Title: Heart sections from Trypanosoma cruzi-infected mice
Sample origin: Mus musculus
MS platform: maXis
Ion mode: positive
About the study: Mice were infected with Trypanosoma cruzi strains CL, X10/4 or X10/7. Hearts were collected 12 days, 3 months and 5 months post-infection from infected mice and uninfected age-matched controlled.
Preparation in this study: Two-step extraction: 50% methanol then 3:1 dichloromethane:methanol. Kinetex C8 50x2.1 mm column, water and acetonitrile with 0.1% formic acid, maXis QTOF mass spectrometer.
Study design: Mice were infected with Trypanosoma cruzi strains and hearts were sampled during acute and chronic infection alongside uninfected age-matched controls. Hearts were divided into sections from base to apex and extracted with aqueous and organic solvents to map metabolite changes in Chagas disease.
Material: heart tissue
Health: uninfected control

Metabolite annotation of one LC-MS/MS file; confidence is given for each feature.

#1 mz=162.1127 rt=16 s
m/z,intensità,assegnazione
85.0277,22,C4H5O2+ loss of C3H11NO
86.0339,2,
102.0909,32,C5H12NO+ loss of C2H4O2
103.0388,42,C4H7O3+ loss of C3H9N
133.0363,2,
162.1126,100,C7H16NO3+ precursor
Annotation: The ion is C7H16NO3+.

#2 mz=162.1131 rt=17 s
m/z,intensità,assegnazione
85.0284,34,C4H5O2+ loss of C3H11NO
102.0915,21,C5H12NO+ loss of C2H4O2
103.0394,32,C4H7O3+ loss of C3H9N
162.1132,100,C7H16NO3+ precursor
Annotation: The ion is C7H16NO3+.

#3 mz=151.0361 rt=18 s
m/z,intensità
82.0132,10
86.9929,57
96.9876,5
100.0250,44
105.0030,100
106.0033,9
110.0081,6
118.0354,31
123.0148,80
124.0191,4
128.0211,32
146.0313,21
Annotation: No annotation.

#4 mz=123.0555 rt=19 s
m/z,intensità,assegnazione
78.0335,7,C5H4N+ loss of CH3NO
80.0491,52,C5H6N+ loss of HNCO
81.0524,2,
96.0430,10,
106.0296,5,C6H4NO+ loss of NH3
123.0557,100,C6H7N2O+ precursor
Annotation: C6H6N2O, seen as [M+H]+; assigned to Nicotinamide, NC(=O)c1cccnc1. Class: Pyridines and derivatives.
Possible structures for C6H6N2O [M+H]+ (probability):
0.91 Nicotinamide, NC(=O)c1cccnc1
0.09 something else

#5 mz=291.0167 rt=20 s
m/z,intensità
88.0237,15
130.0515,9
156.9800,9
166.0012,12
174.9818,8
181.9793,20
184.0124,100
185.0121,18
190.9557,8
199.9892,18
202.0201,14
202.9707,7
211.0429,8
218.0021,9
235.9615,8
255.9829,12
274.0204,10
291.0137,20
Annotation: No annotation.

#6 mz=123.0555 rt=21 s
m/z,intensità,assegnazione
78.0333,8,C5H4N+ loss of CH3NO
80.0492,78,C5H6N+ loss of HNCO
96.0442,17,C5H6NO+ loss of HCN
106.0285,3,C6H4NO+ loss of NH3
123.0554,100,C6H7N2O+ precursor
Annotation: The ion is C6H7N2O+.

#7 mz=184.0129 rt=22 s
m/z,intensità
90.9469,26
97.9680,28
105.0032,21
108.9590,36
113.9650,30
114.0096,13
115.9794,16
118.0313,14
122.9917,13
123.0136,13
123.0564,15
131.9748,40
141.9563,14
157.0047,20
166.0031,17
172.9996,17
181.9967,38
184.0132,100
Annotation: Not annotated.

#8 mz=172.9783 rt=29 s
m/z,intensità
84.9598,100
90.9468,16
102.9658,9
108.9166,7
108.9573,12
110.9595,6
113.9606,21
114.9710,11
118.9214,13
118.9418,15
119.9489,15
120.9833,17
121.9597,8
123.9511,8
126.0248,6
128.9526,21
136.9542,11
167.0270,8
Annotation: No confident match or formula.

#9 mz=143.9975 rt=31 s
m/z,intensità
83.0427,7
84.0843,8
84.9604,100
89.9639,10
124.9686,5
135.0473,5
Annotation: Not annotated.

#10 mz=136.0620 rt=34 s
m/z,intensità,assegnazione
75.0390,10,
90.9475,12,
94.0393,16,C4H4N3+ loss of CH2N2
94.0652,14,
107.0036,10,
108.9569,6,
119.0349,100,C5H3N4+ loss of NH3
121.0931,15,
136.0629,91,C5H6N5+ precursor
Annotation: The ion is C5H6N5+. May be an in-source fragment.

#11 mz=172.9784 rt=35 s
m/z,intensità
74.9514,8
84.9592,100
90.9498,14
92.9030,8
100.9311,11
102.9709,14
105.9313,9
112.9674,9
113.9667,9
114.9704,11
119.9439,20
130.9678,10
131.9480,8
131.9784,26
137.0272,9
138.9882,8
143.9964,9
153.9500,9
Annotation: Not annotated.

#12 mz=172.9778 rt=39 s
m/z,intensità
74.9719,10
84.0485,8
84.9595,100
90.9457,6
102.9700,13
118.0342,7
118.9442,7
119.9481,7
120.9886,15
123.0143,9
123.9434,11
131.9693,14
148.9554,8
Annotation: Unassigned.

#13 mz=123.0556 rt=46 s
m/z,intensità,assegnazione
78.0320,5,
80.0490,60,C5H6N+ loss of HNCO
81.0515,5,
96.0448,21,C5H6NO+ loss of HCN
105.0445,3,C6H5N2+ loss of H2O
123.0557,100,C6H7N2O+ precursor
Annotation: C6H6N2O, seen as [M+H]+; assigned to Nicotinamide, NC(=O)c1cccnc1.
Possible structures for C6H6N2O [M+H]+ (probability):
0.90 Nicotinamide, NC(=O)c1cccnc1
0.10 something else

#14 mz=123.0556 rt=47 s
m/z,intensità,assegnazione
78.0337,14,C5H4N+ loss of CH3NO
80.0488,67,C5H6N+ loss of HNCO
96.0450,11,C5H6NO+ loss of HCN
97.0496,3,
123.0556,100,C6H7N2O+ precursor
Annotation: C6H6N2O, seen as [M+H]+; assigned to Nicotinamide, NC(=O)c1cccnc1.
Possible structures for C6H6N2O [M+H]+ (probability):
0.90 Nicotinamide, NC(=O)c1cccnc1
0.10 something else

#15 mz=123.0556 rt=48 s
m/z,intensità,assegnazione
78.0331,13,C5H4N+ loss of CH3NO
80.0492,97,C5H6N+ loss of HNCO
81.0567,4,
96.0442,23,C5H6NO+ loss of HCN
109.0185,4,
123.0554,100,C6H7N2O+ precursor
Annotation: C6H6N2O, seen as [M+H]+; assigned to Nicotinamide, NC(=O)c1cccnc1.
Possible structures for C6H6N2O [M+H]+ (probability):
0.90 Nicotinamide, NC(=O)c1cccnc1
0.10 something else

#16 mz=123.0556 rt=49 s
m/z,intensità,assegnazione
78.0339,18,C5H4N+ loss of CH3NO
79.0435,4,
80.0491,100,C5H6N+ loss of HNCO
81.0474,4,
96.0419,12,
105.0449,5,C6H5N2+ loss of H2O
106.0296,8,C6H4NO+ loss of NH3
123.0552,99,C6H7N2O+ precursor
Annotation: C6H6N2O, seen as [M+H]+; assigned to Nicotinamide, NC(=O)c1cccnc1.
Possible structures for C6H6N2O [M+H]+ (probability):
0.90 Nicotinamide, NC(=O)c1cccnc1
0.10 something else

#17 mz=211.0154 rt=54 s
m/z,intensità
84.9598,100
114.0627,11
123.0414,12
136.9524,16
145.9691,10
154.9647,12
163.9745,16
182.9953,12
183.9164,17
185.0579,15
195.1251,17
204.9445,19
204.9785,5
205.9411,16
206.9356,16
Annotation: No confident match or formula.

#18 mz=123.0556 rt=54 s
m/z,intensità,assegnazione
78.0342,12,C5H4N+ loss of CH3NO
80.0494,76,C5H6N+ loss of HNCO
81.0506,4,
96.0437,19,C5H6NO+ loss of HCN
105.0437,3,C6H5N2+ loss of H2O
123.0559,100,C6H7N2O+ precursor
Annotation: C6H6N2O, seen as [M+H]+; assigned to Nicotinamide, NC(=O)c1cccnc1.
Possible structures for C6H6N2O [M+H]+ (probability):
0.90 Nicotinamide, NC(=O)c1cccnc1
0.10 something else

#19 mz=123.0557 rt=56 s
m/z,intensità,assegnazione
78.0346,13,C5H4N+ loss of CH3NO
80.0491,88,C5H6N+ loss of HNCO
96.0444,24,C5H6NO+ loss of HCN
123.0556,100,C6H7N2O+ precursor
Annotation: C6H6N2O, seen as [M+H]+; assigned to Nicotinamide, NC(=O)c1cccnc1.
Possible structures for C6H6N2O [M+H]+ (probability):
0.91 Nicotinamide, NC(=O)c1cccnc1
0.09 something else

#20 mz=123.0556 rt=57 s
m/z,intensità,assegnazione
78.0337,21,C5H4N+ loss of CH3NO
80.0494,82,C5H6N+ loss of HNCO
80.0787,4,
96.0440,24,C5H6NO+ loss of HCN
106.0299,4,
123.0561,100,C6H7N2O+ precursor
Annotation: C6H6N2O, seen as [M+H]+; assigned to Nicotinamide, NC(=O)c1cccnc1.
Possible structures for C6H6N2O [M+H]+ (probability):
0.90 Nicotinamide, NC(=O)c1cccnc1
0.10 something else

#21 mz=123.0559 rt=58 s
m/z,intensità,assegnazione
78.0336,15,C5H4N+ loss of CH3NO
80.0497,95,C5H6N+ loss of HNCO
96.0443,29,C5H6NO+ loss of HCN
123.0554,100,C6H7N2O+ precursor
Annotation: C6H6N2O, seen as [M+H]+; assigned to Nicotinamide, NC(=O)c1cccnc1.
Possible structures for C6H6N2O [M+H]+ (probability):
0.90 Nicotinamide, NC(=O)c1cccnc1
0.10 something else

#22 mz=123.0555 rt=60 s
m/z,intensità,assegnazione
78.0355,7,
80.0496,84,C5H6N+ loss of HNCO
96.0440,22,C5H6NO+ loss of HCN
123.0558,100,C6H7N2O+ precursor
Annotation: C6H6N2O, seen as [M+H]+; assigned to Nicotinamide, NC(=O)c1cccnc1.
Possible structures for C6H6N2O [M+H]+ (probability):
0.90 Nicotinamide, NC(=O)c1cccnc1
0.10 something else

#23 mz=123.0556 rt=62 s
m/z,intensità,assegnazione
78.0331,8,C5H4N+ loss of CH3NO
80.0494,60,C5H6N+ loss of HNCO
81.0536,8,
96.0442,23,C5H6NO+ loss of HCN
97.0484,3,
123.0553,100,C6H7N2O+ precursor
Annotation: C6H6N2O, seen as [M+H]+; assigned to Nicotinamide, NC(=O)c1cccnc1.
Possible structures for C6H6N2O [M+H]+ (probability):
0.91 Nicotinamide, NC(=O)c1cccnc1
0.09 something else

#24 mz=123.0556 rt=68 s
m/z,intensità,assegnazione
78.0344,9,C5H4N+ loss of CH3NO
80.0495,77,C5H6N+ loss of HNCO
96.0449,18,C5H6NO+ loss of HCN
106.0297,6,C6H4NO+ loss of NH3
123.0565,100,C6H7N2O+ precursor
Annotation: C6H6N2O, seen as [M+H]+; assigned to Nicotinamide, NC(=O)c1cccnc1.
Possible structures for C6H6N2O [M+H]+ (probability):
0.90 Nicotinamide, NC(=O)c1cccnc1
0.10 something else

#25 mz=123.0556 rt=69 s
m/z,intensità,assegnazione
78.0340,8,C5H4N+ loss of CH3NO
80.0493,100,C5H6N+ loss of HNCO
96.0450,17,C5H6NO+ loss of HCN
123.0551,88,C6H7N2O+ precursor
Annotation: C6H6N2O, seen as [M+H]+; assigned to Nicotinamide, NC(=O)c1cccnc1. Class: Pyridines and derivatives.
Possible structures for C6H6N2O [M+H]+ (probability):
0.90 Nicotinamide, NC(=O)c1cccnc1
0.10 something else

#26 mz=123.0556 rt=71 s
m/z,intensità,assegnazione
78.0333,15,C5H4N+ loss of CH3NO
80.0496,78,C5H6N+ loss of HNCO
96.0434,22,C5H6NO+ loss of HCN
105.0454,5,C6H5N2+ loss of H2O
106.0272,4,
123.0559,100,C6H7N2O+ precursor
Annotation: C6H6N2O, seen as [M+H]+; assigned to Nicotinamide, NC(=O)c1cccnc1.
Possible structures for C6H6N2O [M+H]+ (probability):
0.91 Nicotinamide, NC(=O)c1cccnc1
0.09 something else

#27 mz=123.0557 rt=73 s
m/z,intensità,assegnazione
78.0336,20,C5H4N+ loss of CH3NO
80.0493,72,C5H6N+ loss of HNCO
81.0537,7,
96.0448,32,C5H6NO+ loss of HCN
123.0559,100,C6H7N2O+ precursor
Annotation: C6H6N2O, seen as [M+H]+; assigned to Nicotinamide, NC(=O)c1cccnc1. Class: Pyridines and derivatives.
Possible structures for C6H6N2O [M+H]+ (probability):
0.91 Nicotinamide, NC(=O)c1cccnc1
0.09 something else

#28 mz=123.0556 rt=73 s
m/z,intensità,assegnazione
78.0338,16,C5H4N+ loss of CH3NO
80.0494,100,C5H6N+ loss of HNCO
96.0438,37,C5H6NO+ loss of HCN
123.0561,95,C6H7N2O+ precursor
Annotation: C6H6N2O, seen as [M+H]+; assigned to Nicotinamide, NC(=O)c1cccnc1. Class: Pyridines and derivatives.
Possible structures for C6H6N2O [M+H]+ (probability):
0.90 Nicotinamide, NC(=O)c1cccnc1
0.10 something else

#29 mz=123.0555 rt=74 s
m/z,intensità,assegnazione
78.0332,14,C5H4N+ loss of CH3NO
80.0494,100,C5H6N+ loss of HNCO
96.0448,34,C5H6NO+ loss of HCN
123.0555,91,C6H7N2O+ precursor
Annotation: C6H6N2O, seen as [M+H]+; assigned to Nicotinamide, NC(=O)c1cccnc1. Class: Pyridines and derivatives.
Possible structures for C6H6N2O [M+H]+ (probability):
0.90 Nicotinamide, NC(=O)c1cccnc1
0.10 something else
